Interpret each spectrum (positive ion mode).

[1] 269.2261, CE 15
pk 269.2263 62 precursor; pk 239.1797 22 C18H23+ (C2H6 lost); pk 213.1629 27 C16H21+ (C4H8 lost); pk 199.1479 79 C15H19+ (C5H10 lost); pk 187.1473 21 C14H19+ (C6H10 lost); pk 185.1326 52 C14H17+ (C6H12 lost); pk 173.1326 35 C13H17+ (C7H12 lost); pk 171.1168 52 C13H15+ (C7H14 lost); pk 169.1011 42 C13H13+ (C7H16 lost); pk 159.1174 37 C12H15+ (C8H14 lost); pk 157.1011 100 C12H13+ (C8H16 lost); pk 156.0931 47 C12H12+•; pk 155.0853 45 C12H11+ (C8H18 lost); pk 147.1164 25 C11H15+ (C9H14 lost); pk 145.1018 66 C11H13+ (C9H16 lost); pk 144.0919 21; pk 143.0855 98 C11H11+ (C9H18 lost); pk 142.0770 71 C11H10+•; pk 141.0703 57 C11H9+ (C9H20 lost); pk 133.1002 38; pk 131.0858 43 C10H11+ (C10H18 lost); pk 129.0697 45 C10H9+ (C10H20 lost); pk 128.0619 45 C10H8+•; pk 121.1019 23 C9H13+ (C11H16 lost); pk 119.0863 80 C9H11+ (C11H18 lost); pk 117.0695 23 C9H9+ (C11H20 lost); pk 107.0861 29 C8H11+ (C12H18 lost); pk 105.0702 70 C8H9+ (C12H20 lost)
Assignment: The ion is C20H29+. Confidence 0.95. Elutes at 1.3 min.

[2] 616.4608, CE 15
pk 616.4618 100 precursor; pk 601.4421 6; pk 600.4398 27; pk 599.4344 85 C30H63O11+ (NH3 lost); pk 556.4103 2; pk 555.4077 4; pk 460.2799 3; pk 459.2776 13; pk 415.2551 3; pk 327.2037 2; pk 283.1738 2; pk 273.2474 3; pk 265.1635 3; pk 229.2169 3; pk 221.1383 3 C10H21O5+; pk 178.1166 2; pk 177.1128 25 C8H17O4+; pk 134.0896 5; pk 133.0858 52 C6H13O3+; pk 131.0708 3; pk 117.0911 8 C6H13O2+
Assignment: Ion C30H66NO11+, likely [M+NH4]+ of C30H62O11; structure open. Class: Organooxygen compounds. Confidence 0.98. Elutes at 1.4 min.
Chance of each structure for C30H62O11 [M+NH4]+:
CCCCCCCCCCOCCOCCOCCOCCOCCOCCOCCOCCOCCOCCO (0.53)
other (0.47)

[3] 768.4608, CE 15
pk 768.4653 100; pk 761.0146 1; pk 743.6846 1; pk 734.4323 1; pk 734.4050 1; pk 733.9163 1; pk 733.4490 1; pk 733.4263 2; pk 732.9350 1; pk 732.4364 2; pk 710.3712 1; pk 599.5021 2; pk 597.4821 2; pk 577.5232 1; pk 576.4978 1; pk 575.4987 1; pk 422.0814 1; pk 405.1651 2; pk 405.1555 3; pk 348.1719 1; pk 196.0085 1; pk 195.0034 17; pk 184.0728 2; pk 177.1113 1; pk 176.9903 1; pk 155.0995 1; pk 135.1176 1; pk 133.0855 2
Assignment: Not annotated. Elutes at 1.6 min.

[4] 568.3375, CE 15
pk 568.3374 20 precursor; pk 551.3260 4; pk 550.3270 9 C30H49NO6P+ (H2O lost); pk 509.2702 2; pk 509.2564 5; pk 508.2474 3; pk 395.0511 3; pk 185.0771 8; pk 184.0733 100 C5H15NO4P+; pk 166.0632 4; pk 150.9826 4; pk 125.0003 18 C2H6O4P+; pk 104.1073 21 C5H14NO+
Assignment: [M+H]+ of LPC 22:6, C30H50NO7P; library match, given at the level the spectrum supports. The chain is known only by its carbons and double bonds. (lysophosphatidylcholine). Elutes at 4.2 min.

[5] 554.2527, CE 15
pk 554.2502 100 precursor; pk 538.2874 1; pk 538.2440 9; pk 538.2274 1; pk 537.2439 16; pk 536.2404 59 C27H31FN7O4+ (H2O lost); pk 521.2283 2; pk 520.2430 2; pk 520.2310 8 C26H30N7O5+ (CH3F lost); pk 519.2332 18; pk 518.2314 54 C27H29FN7O3+ (2 H2O lost); pk 502.2221 6; pk 501.2228 16; pk 500.2201 54 C27H27FN7O2+ (3 H2O lost); pk 499.2213 21 C25H30FN5O5+•; pk 431.2483 2; pk 431.2375 4 C25H28FN6+ (C2H5NO5 lost); pk 430.2426 13; pk 429.2388 50; pk 413.2279 4 C21H29N6O3+ (C6H4FNO2 lost); pk 412.2313 11; pk 411.2293 37; pk 393.2193 3; pk 375.2152 1; pk 359.2335 2; pk 163.9784 8; pk 104.1075 12 C5H14NO+
Assignment: Formula only (level 4): C27H32FN7O5, [M+H]+. Elutes at 4.2 min.

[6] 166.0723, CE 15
pk 166.0727 66 precursor; pk 163.0542 5; pk 155.0877 4; pk 154.0809 5; pk 154.0436 9; pk 153.0424 7; pk 152.0605 6; pk 151.1099 5; pk 149.1105 6; pk 149.0465 100 C6H5N4O+ (NH3 lost); pk 141.0738 4; pk 141.0559 4; pk 140.0585 4; pk 139.1261 4; pk 138.1058 6; pk 137.0483 4; pk 135.0309 61 C5H3N4O+ (CH5N lost); pk 134.0457 5 C5H4N5+ (CH4O lost); pk 127.0566 10; pk 127.0523 5; pk 121.0516 13 C5H5N4+ (CH3NO lost); pk 120.0851 4; pk 120.0802 4; pk 119.0382 8; pk 115.0588 5; pk 111.0390 9; pk 110.0342 30 C4H4N3O+ (C2H4N2 lost); pk 108.0549 4
Assignment: Ion C6H8N5O+, likely [M+H]+ of C6H7N5O; structure open. Confidence 0.95. Elutes at 5.1 min.
Chance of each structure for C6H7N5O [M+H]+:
1-Methylguanine, Cn1c(N)nc2nc[nH]c2c1=O (0.26)
Cn1c(=O)[nH]c2[nH]cnc2c1=N (0.12)
6-(aminomethyl)-1,7-dihydropurin-2-one, NCc1[nH]c(=O)nc2nc[nH]c12 (0.10)
O6-MeG, COc1nc(N)nc2nc[nH]c12 (0.06)
other (0.46)

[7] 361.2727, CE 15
pk 361.2724 31 precursor; pk 307.2703 9; pk 287.2374 20 C20H31O+ (C3H6O2 lost); pk 273.1630 10; pk 269.3097 11; pk 269.2252 12; pk 268.3030 24; pk 228.1821 10; pk 175.1462 12; pk 161.1317 28 C12H17+; pk 159.1150 15; pk 158.1058 12; pk 157.1032 19; pk 147.1174 23 C11H15+; pk 145.1008 15 C11H13+; pk 142.0739 14; pk 135.0768 9; pk 133.1030 31; pk 131.0855 55 C10H11+; pk 128.0612 15; pk 119.0881 16; pk 117.0718 34; pk 117.0675 23; pk 116.0570 11; pk 115.0538 13 C9H7+; pk 107.0862 27 C8H11+; pk 106.0726 14; pk 105.0705 100 C8H9+
Assignment: The ion is C23H37O3+. Confidence 0.96. Elutes at 5.3 min.
Chance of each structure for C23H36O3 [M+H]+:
Drostanolone propionate, CCC(=O)OC1CCC2C3CCC4CC(=O)C(C)CC4(C)C3CCC12C (0.30)
Propetandrol, CCC(=O)OC1C=C2CCC3C(CCC4(C)C3CCC4(O)CC)C2CC1 (0.03)
other (0.67)

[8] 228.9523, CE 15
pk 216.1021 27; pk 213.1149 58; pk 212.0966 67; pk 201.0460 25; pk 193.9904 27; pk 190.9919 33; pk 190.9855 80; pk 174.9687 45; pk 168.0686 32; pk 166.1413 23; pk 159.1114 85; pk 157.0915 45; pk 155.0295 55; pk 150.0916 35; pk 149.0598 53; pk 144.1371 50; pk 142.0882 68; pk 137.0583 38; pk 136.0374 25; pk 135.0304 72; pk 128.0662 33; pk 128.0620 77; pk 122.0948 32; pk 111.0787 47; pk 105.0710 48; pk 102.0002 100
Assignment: No annotation. Elutes at 7.1 min.

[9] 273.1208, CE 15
pk 158.0414 9; pk 158.0367 5 C8H9KN+ (C2H13NO4 lost); pk 157.0457 10; pk 156.0427 100 C5H11KNO2+ (C5H11NO2 lost); pk 112.0530 17 C4H11KN+ (C6H11NO4 lost)
Assignment: The ion is C10H22KN2O4+. Another ion of the same compound would help confirm this. Confidence 0.95. Elutes at 7.4 min.

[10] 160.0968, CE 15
pk 160.0974 36 precursor; pk 114.0911 15 C6H12NO+ (CH2O2 lost); pk 105.0720 2; pk 101.0807 7; pk 100.0760 100 C5H10NO+ (C2H4O2 lost)
Assignment: Ion C7H14NO3+, likely [M+H]+ of C7H13NO3; structure open. Confidence 0.97. Elutes at 9.1 min.

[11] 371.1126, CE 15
pk 176.8755 3; pk 172.0411 2; pk 137.0654 7; pk 136.0622 100 C5H6N5+; pk 119.0353 8 C5H3N4+
Assignment: Ion C13H19N6O5S+, likely [M+H]+ of C13H18N6O5S; structure open. Class: 5'-deoxyribonucleosides. Confidence 1.00. Elutes at 10.0 min.
Chance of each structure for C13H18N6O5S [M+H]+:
s-adenosyl-l-cysteine, Nc1ncnc2c1ncn2C1OC(CSCC(N)C(=O)O)C(O)C1O (0.55)
other (0.45)

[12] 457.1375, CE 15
pk 382.1059 18 C16H20N3O6S+ (C2H5NO2 lost); pk 336.1007 2; pk 328.0955 5 C13H18N3O5S+ (C5H7NO3 lost); pk 311.0698 5 C13H15N2O5S+ (C5H10N2O3 lost); pk 269.0583 2; pk 210.0415 2; pk 209.0454 5; pk 208.0426 36 C10H10NO2S+; pk 182.0273 10 C8H8NO2S+; pk 168.0280 2; pk 167.0350 4; pk 167.0161 2; pk 166.0323 37 C8H8NOS+; pk 149.0061 7 C8H5OS+; pk 142.0131 4 C5H4NO4+; pk 141.0200 7; pk 140.0167 100 C6H6NOS+; pk 133.0527 2; pk 129.0658 6 C5H9N2O2+; pk 112.0217 2
Assignment: Ion C18H25N4O8S+, likely [M+H]+ of C18H24N4O8S; structure open. Class: Carboxylic acids and derivatives. Confidence 1.00. Elutes at 10.2 min.
Chance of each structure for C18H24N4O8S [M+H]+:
acetaminophen glutathione conjugate, CC(=O)Nc1ccc(O)c(SCC(NC(=O)CCC(N)C(=O)O)C(=O)NCC(=O)O)c1 (0.52)
other (0.48)

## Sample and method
Mass spectrometer: Waters SYNAPT G2-S
